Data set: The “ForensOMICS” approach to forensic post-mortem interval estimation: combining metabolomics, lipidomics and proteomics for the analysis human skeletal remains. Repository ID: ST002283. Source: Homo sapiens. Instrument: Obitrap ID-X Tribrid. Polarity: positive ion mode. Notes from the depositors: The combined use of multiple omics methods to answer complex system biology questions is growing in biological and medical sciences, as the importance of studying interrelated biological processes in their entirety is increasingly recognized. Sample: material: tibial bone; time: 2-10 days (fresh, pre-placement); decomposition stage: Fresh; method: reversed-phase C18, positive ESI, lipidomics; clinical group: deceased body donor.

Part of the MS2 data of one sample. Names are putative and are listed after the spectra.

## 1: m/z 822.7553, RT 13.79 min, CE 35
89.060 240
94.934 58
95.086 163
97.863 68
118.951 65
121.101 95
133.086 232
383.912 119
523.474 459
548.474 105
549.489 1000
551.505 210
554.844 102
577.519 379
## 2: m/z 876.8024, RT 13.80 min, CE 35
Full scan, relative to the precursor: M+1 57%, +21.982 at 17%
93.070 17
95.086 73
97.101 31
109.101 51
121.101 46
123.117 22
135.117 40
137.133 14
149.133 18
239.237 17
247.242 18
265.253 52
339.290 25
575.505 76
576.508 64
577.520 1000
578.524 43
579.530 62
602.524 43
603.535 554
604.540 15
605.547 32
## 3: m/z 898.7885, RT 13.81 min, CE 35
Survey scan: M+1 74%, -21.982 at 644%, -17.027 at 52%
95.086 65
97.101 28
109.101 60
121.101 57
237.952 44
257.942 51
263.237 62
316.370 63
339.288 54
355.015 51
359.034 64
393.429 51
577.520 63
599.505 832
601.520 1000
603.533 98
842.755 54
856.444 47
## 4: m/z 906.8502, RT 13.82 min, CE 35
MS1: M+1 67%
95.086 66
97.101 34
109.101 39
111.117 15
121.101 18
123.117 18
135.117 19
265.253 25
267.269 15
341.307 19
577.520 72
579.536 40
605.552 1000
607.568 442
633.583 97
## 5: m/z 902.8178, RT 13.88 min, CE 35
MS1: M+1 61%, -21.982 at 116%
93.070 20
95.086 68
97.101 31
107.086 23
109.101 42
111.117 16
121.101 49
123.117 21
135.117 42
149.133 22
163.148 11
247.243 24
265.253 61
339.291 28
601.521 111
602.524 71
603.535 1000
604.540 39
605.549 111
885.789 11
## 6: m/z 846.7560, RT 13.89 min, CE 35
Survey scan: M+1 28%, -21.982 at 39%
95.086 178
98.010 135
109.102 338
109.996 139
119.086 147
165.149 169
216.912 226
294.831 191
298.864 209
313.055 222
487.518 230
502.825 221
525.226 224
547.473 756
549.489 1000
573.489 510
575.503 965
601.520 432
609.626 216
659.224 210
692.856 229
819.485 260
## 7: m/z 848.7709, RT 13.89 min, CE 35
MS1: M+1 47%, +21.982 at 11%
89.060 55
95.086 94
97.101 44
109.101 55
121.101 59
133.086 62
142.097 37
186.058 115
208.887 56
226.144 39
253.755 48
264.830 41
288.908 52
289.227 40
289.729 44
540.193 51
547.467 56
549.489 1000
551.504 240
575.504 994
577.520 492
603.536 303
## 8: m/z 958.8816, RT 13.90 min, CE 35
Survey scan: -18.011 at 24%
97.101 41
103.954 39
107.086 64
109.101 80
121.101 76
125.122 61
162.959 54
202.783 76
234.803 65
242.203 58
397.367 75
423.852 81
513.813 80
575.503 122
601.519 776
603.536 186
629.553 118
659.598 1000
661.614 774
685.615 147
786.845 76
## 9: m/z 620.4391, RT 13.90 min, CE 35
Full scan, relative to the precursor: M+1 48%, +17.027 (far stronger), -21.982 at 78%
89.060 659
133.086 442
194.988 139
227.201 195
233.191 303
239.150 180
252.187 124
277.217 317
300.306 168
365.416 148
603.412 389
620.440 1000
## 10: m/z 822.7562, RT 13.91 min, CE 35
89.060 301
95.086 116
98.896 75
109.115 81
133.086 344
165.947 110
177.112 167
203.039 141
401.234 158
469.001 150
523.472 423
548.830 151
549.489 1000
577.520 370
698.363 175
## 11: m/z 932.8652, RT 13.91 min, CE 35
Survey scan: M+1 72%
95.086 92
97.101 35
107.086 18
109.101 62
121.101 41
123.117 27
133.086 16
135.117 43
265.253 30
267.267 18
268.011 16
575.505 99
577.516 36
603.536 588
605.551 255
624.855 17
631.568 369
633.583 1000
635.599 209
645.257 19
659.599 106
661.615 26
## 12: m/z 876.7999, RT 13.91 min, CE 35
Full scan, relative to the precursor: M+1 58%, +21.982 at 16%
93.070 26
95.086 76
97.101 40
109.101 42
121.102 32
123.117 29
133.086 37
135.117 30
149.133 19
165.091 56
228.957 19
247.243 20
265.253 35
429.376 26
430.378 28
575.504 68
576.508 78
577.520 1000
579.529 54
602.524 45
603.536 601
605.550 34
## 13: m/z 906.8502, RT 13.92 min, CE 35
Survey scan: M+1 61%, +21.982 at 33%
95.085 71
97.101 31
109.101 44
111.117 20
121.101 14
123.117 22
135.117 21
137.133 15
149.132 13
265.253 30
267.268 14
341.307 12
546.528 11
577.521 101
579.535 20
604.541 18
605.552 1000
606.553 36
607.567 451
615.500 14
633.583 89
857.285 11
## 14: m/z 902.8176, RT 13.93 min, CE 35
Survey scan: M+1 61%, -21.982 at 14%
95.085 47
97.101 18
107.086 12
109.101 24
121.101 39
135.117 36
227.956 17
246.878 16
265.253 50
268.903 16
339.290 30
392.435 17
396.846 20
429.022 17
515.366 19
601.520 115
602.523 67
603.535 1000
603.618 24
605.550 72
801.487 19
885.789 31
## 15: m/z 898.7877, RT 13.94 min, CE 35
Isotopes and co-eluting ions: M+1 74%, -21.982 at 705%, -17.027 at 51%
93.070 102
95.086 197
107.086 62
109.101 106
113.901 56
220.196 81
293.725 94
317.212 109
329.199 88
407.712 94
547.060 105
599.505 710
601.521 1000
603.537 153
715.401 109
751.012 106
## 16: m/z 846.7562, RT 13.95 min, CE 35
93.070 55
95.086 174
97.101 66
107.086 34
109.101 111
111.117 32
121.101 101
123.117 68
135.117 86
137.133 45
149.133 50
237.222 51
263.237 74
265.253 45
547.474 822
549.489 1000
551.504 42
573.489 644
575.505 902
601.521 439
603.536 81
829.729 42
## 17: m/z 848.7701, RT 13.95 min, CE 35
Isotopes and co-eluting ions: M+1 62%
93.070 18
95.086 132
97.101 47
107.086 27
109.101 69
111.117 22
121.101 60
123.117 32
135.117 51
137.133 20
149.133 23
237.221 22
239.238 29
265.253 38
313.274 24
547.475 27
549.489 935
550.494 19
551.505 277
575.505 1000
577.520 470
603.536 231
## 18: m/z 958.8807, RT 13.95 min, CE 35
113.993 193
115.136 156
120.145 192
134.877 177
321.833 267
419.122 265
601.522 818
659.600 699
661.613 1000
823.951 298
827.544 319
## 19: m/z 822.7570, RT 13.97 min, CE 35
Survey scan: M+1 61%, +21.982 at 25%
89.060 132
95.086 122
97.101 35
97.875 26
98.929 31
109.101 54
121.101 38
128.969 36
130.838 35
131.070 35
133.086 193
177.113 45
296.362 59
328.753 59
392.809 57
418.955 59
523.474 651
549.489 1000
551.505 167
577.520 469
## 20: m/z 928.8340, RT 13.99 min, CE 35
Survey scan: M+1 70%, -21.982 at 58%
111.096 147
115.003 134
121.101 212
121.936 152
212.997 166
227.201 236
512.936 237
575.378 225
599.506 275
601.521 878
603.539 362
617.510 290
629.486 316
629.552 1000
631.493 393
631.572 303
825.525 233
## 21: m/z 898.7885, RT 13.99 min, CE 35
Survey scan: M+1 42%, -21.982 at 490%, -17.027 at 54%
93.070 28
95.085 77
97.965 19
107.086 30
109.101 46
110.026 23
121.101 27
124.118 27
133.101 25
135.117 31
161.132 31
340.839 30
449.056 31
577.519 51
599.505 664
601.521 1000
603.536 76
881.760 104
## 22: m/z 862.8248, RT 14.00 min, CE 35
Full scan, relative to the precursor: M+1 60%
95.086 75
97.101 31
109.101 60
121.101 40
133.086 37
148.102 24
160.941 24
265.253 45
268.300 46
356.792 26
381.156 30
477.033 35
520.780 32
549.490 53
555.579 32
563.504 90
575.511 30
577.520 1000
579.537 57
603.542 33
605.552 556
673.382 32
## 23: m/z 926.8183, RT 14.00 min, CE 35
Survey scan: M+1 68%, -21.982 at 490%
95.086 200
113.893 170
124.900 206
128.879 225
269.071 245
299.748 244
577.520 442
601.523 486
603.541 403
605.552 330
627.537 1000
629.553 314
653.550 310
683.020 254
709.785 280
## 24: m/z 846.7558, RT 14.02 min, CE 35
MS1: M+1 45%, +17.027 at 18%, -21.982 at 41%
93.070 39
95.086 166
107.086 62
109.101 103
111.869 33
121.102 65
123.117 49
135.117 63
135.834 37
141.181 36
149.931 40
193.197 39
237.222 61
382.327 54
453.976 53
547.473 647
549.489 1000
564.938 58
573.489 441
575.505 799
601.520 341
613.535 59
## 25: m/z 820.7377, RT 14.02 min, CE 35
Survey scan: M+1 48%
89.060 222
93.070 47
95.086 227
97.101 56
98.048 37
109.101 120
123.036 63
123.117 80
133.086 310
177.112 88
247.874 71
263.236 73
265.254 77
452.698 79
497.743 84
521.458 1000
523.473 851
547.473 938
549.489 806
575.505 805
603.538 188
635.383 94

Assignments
1 (822.7553): C51H100NO6+; most likely C51H96O6 as [M+NH4]+. No structure assigned. Class: Glycerolipids.
Fragment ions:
m/z 577.519 C37H69O4+
m/z 551.505 C35H67O4+
m/z 549.489 C35H65O4+
m/z 523.474 C33H63O4+
m/z 121.101 C9H13+
m/z 95.086 C7H11+
2 (876.8024): Lipid: TG 52:2 (C55H102O6, [M+NH4]+).
Fragment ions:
m/z 603.535 C39H71O4+
m/z 577.520 C37H69O4+
m/z 575.505 C37H67O4+
m/z 265.253 C18H33O+
m/z 135.117 C10H15+
m/z 121.101 C9H13+
m/z 109.101 C8H13+
m/z 95.086 C7H11+
3 (898.7885): C57H104NO6+; most likely C57H100O6 as [M+NH4]+. No structure assigned. Class: Glycerolipids.
Fragment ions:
m/z 603.533 C39H71O4+
m/z 601.520 C39H69O4+
m/z 599.505 C39H67O4+
m/z 577.520 C37H69O4+
m/z 263.237 C18H31O+
m/z 121.101 C9H13+
m/z 109.101 C8H13+
m/z 95.086 C7H11+
4 (906.8502): [M+NH4]+ of TG 54:1, C57H108O6 (rule-based lipid annotation).
Fragment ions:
m/z 633.583 C41H77O4+
m/z 607.568 C39H75O4+
m/z 605.552 C39H73O4+
m/z 579.536 C37H71O4+
m/z 577.520 C37H69O4+
m/z 95.086 C7H11+
5 (902.8178): C57H108NO6+; most likely C57H104O6 as [M+NH4]+. No structure assigned. Class: Glycerolipids.
Fragment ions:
m/z 605.549 C39H73O4+
m/z 603.535 C39H71O4+
m/z 601.521 C39H69O4+
m/z 265.253 C18H33O+
m/z 135.117 C10H15+
m/z 121.101 C9H13+
m/z 109.101 C8H13+
m/z 95.086 C7H11+
6 (846.7560): Level 3: TG 50:3 | C53H96O6 | [M+NH4]+. Only the total of carbons and double bonds is known.
Fragment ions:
m/z 601.520 C39H69O4+
m/z 575.503 C37H67O4+
m/z 573.489 C37H65O4+
m/z 549.489 C35H65O4+
m/z 547.473 C35H63O4+
m/z 119.086 C9H11+
m/z 109.102 C8H13+
m/z 95.086 C7H11+
7 (848.7709): Lipid: TG 50:2 (C53H98O6, [M+NH4]+).
Fragment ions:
m/z 603.536 C39H71O4+
m/z 577.520 C37H69O4+
m/z 575.504 C37H67O4+
m/z 551.504 C35H67O4+
m/z 549.489 C35H65O4+
m/z 121.101 C9H13+
m/z 109.101 C8H13+
m/z 97.101 C7H13+
m/z 95.086 C7H11+
8 (958.8816): triacylglycerol; TG 58:3; C61H112O6; [M+NH4]+. Only the total of carbons and double bonds is known.
Fragment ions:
m/z 786.845 C54H108NO+
m/z 685.615 C45H81O4+
m/z 661.614 C43H81O4+
m/z 659.598 C43H79O4+
m/z 629.553 C41H73O4+
m/z 603.536 C39H71O4+
m/z 601.519 C39H69O4+
m/z 575.503 C37H67O4+
m/z 397.367 C25H49O3+
m/z 121.101 C9H13+
m/z 109.101 C8H13+
m/z 107.086 C8H11+
m/z 97.101 C7H13+
9 (620.4391): C32H62NO10+; most likely C32H58O10 as [M+NH4]+. No structure assigned.
Candidates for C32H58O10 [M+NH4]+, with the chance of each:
0.29 Igepal CA, CC(C)(C)CC(C)(C)c1ccc(OCCOCCOCCOCCOCCOCCOCCOCCOCCO)cc1
0.17 CCCCCCCCc1ccc(OCCOCCOCCOCCOCCOCCOCCOCCOCCO)cc1
0.03 CCCCCCCCc1ccccc1OCCOCCOCCOCCOCCOCCOCCOCCOCCO
0.51 something else
Fragment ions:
m/z 620.440 precursor
m/z 603.412 C32H59O10+ (loss of NH3)
m/z 277.217 C18H29O2+
m/z 252.187 C19H24+•
m/z 239.150 C10H23O6+
m/z 233.191 C16H25O+
m/z 227.201 C14H27O2+
m/z 89.060 C4H9O2+
10 (822.7562): C51H100NO6+; most likely C51H96O6 as [M+NH4]+. No structure assigned. Class: Glycerolipids. (p = 0.96).
Fragment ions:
m/z 577.520 C37H69O4+
m/z 549.489 C35H65O4+
m/z 523.472 C33H63O4+
m/z 95.086 C7H11+
11 (932.8652): triacylglycerol; TG 56:2; C59H110O6; [M+NH4]+.
Fragment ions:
m/z 659.599 C43H79O4+
m/z 635.599 C41H79O4+
m/z 633.583 C41H77O4+
m/z 631.568 C41H75O4+
m/z 605.551 C39H73O4+
m/z 603.536 C39H71O4+
m/z 575.505 C37H67O4+
m/z 135.117 C10H15+
m/z 121.101 C9H13+
m/z 109.101 C8H13+
m/z 95.086 C7H11+
12 (876.7999): [M+NH4]+ of TG 52:2, C55H102O6 (rule-based lipid annotation).
Fragment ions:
m/z 603.536 C39H71O4+
m/z 577.520 C37H69O4+
m/z 575.504 C37H67O4+
m/z 165.091 C10H13O2+
m/z 109.101 C8H13+
m/z 95.086 C7H11+
13 (906.8502): [M+NH4]+ of TG 54:1, C57H108O6 (rule-based lipid annotation). Only the total of carbons and double bonds is known.
Fragment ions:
m/z 633.583 C41H77O4+
m/z 607.567 C39H75O4+
m/z 605.552 C39H73O4+
m/z 577.521 C37H69O4+
m/z 109.101 C8H13+
m/z 95.085 C7H11+
14 (902.8176): Lipid: TG 54:3 (C57H104O6, [M+NH4]+).
Fragment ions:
m/z 605.550 C39H73O4+
m/z 603.535 C39H71O4+
m/z 601.520 C39H69O4+
m/z 265.253 C18H33O+
m/z 95.085 C7H11+
15 (898.7877): C57H104NO6+; most likely C57H100O6 as [M+NH4]+. No structure assigned. Class: Glycerolipids.
Fragment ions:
m/z 603.537 C39H71O4+
m/z 601.521 C39H69O4+
m/z 599.505 C39H67O4+
m/z 317.212 C20H29O3+
m/z 109.101 C8H13+
m/z 107.086 C8H11+
m/z 95.086 C7H11+
m/z 93.070 C7H9+
16 (846.7562): Lipid: TG 50:3 (C53H96O6, [M+NH4]+). Only the total of carbons and double bonds is known.
Fragment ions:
m/z 829.729 C53H97O6+ (loss of NH3)
m/z 603.536 C39H71O4+
m/z 601.521 C39H69O4+
m/z 575.505 C37H67O4+
m/z 573.489 C37H65O4+
m/z 551.504 C35H67O4+
m/z 549.489 C35H65O4+
m/z 547.474 C35H63O4+
m/z 265.253 C18H33O+
m/z 263.237 C18H31O+
m/z 237.222 C16H29O+
m/z 149.133 C11H17+
m/z 137.133 C10H17+
m/z 135.117 C10H15+
m/z 123.117 C9H15+
m/z 121.101 C9H13+
m/z 109.101 C8H13+
m/z 97.101 C7H13+
m/z 95.086 C7H11+
m/z 93.070 C7H9+
17 (848.7701): Lipid: TG 50:2 (C53H98O6, [M+NH4]+).
Fragment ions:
m/z 603.536 C39H71O4+
m/z 577.520 C37H69O4+
m/z 575.505 C37H67O4+
m/z 551.505 C35H67O4+
m/z 549.489 C35H65O4+
m/z 135.117 C10H15+
m/z 121.101 C9H13+
m/z 109.101 C8H13+
m/z 97.101 C7H13+
m/z 95.086 C7H11+
18 (958.8807): C61H116NO6+; most likely C61H112O6 as [M+NH4]+. No structure assigned. Class: Glycerolipids.
Fragment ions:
m/z 661.613 C43H81O4+
m/z 659.600 C43H79O4+
m/z 601.522 C39H69O4+
19 (822.7570): Lipid: TG 48:1 (C51H96O6, [M+NH4]+). Only the total of carbons and double bonds is known.
Fragment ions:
m/z 577.520 C37H69O4+
m/z 551.505 C35H67O4+
m/z 549.489 C35H65O4+
m/z 523.474 C33H63O4+
m/z 109.101 C8H13+
m/z 95.086 C7H11+
20 (928.8340): [M+NH4]+ of TG 56:4, C59H106O6 (rule-based lipid annotation). Sum composition; the individual chains are not resolved.
Fragment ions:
m/z 631.493 C39H67O6+
m/z 629.552 C41H73O4+
m/z 601.521 C39H69O4+
m/z 599.506 C39H67O4+
m/z 227.201 C14H27O2+
m/z 121.101 C9H13+
m/z 115.003 C4H3O4+
21 (898.7885): C57H104NO6+; most likely C57H100O6 as [M+NH4]+. No structure assigned. Class: Glycerolipids.
Fragment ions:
m/z 881.760 C57H101O6+ (loss of NH3)
m/z 603.536 C39H71O4+
m/z 601.521 C39H69O4+
m/z 599.505 C39H67O4+
m/z 577.519 C37H69O4+
m/z 109.101 C8H13+
m/z 95.085 C7H11+
22 (862.8248): C55H108NO5+; most likely C55H104O5 as [M+NH4]+. No structure assigned. Class: Glycerolipids.
Fragment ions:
m/z 605.552 C39H73O4+
m/z 579.537 C37H71O4+
m/z 577.520 C37H69O4+
m/z 563.504 C36H67O4+
m/z 268.300 C18H38N+
m/z 265.253 C18H33O+
m/z 109.101 C8H13+
m/z 95.086 C7H11+
23 (926.8183): C59H108NO6+; most likely C59H104O6 as [M+NH4]+. No structure assigned. Class: Glycerolipids. (p = 1.00).
Fragment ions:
m/z 653.550 C43H73O4+
m/z 629.553 C41H73O4+
m/z 627.537 C41H71O4+
m/z 605.552 C39H73O4+
m/z 577.520 C37H69O4+
m/z 95.086 C7H11+
24 (846.7558): triacylglycerol; TG 50:3; C53H96O6; [M+NH4]+.
Fragment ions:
m/z 601.520 C39H69O4+
m/z 575.505 C37H67O4+
m/z 573.489 C37H65O4+
m/z 549.489 C35H65O4+
m/z 547.473 C35H63O4+
m/z 237.222 C16H29O+
m/z 135.117 C10H15+
m/z 123.117 C9H15+
m/z 121.102 C9H13+
m/z 109.101 C8H13+
m/z 107.086 C8H11+
m/z 95.086 C7H11+
25 (820.7377): [M+NH4]+ of TG 48:2, C51H94O6 (rule-based lipid annotation).
Fragment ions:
m/z 575.505 C37H67O4+
m/z 549.489 C35H65O4+
m/z 547.473 C35H63O4+
m/z 523.473 C33H63O4+
m/z 521.458 C33H61O4+
m/z 263.236 C18H31O+
m/z 123.117 C9H15+
m/z 109.101 C8H13+
m/z 97.101 C7H13+
m/z 95.086 C7H11+
m/z 93.070 C7H9+
